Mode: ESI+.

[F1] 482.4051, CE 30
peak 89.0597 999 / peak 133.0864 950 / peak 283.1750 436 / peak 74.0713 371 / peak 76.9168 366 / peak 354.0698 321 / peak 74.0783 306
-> Likely formula C25H52O7 ([M+NH4]+, ion C25H56NO7+). Likely class: Organooxygen compounds. tR 8.7 min.
Chance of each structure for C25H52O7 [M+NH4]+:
CCCCCCCCCCCCCOCCOCCOCCOCCOCCOCCO: 30%
CCCCCCCCCCCC(C)OCCOCCOCCOCCOCCOCCO (in silico): 4%
CC(C)CCCCCCCCCCOCCOCCOCCOCCOCCOCCO: 3%
none of these: 63%
Annotated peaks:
283.1750 C12H27O7+

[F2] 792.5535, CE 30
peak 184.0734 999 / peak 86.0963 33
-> Tentative composition C45H79NO8P+. tR 8.7 min.
Annotated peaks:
184.0734 C5H15NO4P+

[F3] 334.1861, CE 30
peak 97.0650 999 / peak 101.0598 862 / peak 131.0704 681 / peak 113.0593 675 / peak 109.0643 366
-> Tentative composition C15H28NO7+. tR 8.7 min.
Annotated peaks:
131.0704 C6H11O3+
113.0593 C6H9O2+
109.0643 C7H9O+
101.0598 C5H9O2+
97.0650 C6H9O+

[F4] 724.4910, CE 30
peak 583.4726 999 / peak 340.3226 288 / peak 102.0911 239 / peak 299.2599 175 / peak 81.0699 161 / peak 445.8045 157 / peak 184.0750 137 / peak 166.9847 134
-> The ion is C40H71NO8P+. tR 8.7 min.
Annotated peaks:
583.4726 C38H63O4+
299.2599 C21H33N+•
184.0750 C12H10NO+
102.0911 C5H12NO+
81.0699 C6H9+

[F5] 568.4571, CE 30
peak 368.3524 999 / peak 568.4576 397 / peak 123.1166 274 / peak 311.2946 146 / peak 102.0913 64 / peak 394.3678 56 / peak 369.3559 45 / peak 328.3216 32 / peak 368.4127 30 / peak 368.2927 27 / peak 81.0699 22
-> Tentative composition C33H62NO6+. tR 8.7 min.
Annotated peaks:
568.4576 C33H62NO6+ (precursor)
394.3678 C25H48NO2+
368.3524 C23H46NO2+
311.2946 C20H39O2+
123.1166 C9H15+
102.0913 C5H12NO+

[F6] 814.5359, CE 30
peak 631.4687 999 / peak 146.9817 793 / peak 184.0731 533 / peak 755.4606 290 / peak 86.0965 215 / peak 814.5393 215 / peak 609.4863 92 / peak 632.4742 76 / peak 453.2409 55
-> Likely formula C45H78NO8P ([M+Na]+, ion C45H78NNaO8P+). tR 8.7 min.
Annotated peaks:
814.5393 C45H78NNaO8P+ (precursor)
755.4606 C42H69NaO8P+ (C3H9N lost)
146.9817 C2H5NaO4P+
86.0965 C5H12N+

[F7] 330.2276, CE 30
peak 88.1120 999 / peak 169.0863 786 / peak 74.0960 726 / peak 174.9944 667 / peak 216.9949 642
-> The ion is C17H32NO5+. tR 8.7 min.
Annotated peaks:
169.0863 C9H13O3+
88.1120 C5H14N+
74.0960 C4H12N+

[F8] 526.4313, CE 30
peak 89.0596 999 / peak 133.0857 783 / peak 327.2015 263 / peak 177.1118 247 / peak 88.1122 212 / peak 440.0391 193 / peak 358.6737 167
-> The ion is C27H60NO8+. tR 8.7 min.
Annotated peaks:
327.2015 C14H31O8+

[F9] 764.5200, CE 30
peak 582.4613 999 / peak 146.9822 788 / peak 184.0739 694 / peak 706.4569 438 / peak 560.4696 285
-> Tentative composition C41H76NNaO8P+. tR 8.7 min.
Annotated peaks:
582.4613 C32H66NNaO4P+
146.9822 C2H5NaO4P+

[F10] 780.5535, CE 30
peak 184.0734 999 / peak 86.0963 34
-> Likely formula C44H78NO8P ([M+H]+, ion C44H79NO8P+). tR 8.7 min.
Annotated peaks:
184.0734 C5H15NO4P+

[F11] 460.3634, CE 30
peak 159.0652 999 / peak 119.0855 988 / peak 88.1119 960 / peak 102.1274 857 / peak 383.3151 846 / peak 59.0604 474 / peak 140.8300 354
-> The ion is C25H50NO6+. tR 8.7 min.
Annotated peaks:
383.3151 C23H43O4+ (C2H7NO2 lost)
159.0652 C7H11O4+
119.0855 C9H11+

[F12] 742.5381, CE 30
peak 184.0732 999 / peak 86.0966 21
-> Likely formula C41H76NO8P ([M+H]+, ion C41H77NO8P+). Likely class: Glycerophospholipids. tR 8.7 min.
Annotated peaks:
184.0732 C5H15NO4P+

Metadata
Organism or sample type: Caenorhabditis elegans
MS platform: Thermo Orbitrap ID-X Tribrid
Material: whole worms (day 1 adults)
Medium: NGM plates with OP50, 51 mM NaCl
Genotype: osm-8(dr170) mutant
Method: positive mode lipidomics, C18
Time: day 1 adult
Sample: sample source: C.Elegans tissue
Project: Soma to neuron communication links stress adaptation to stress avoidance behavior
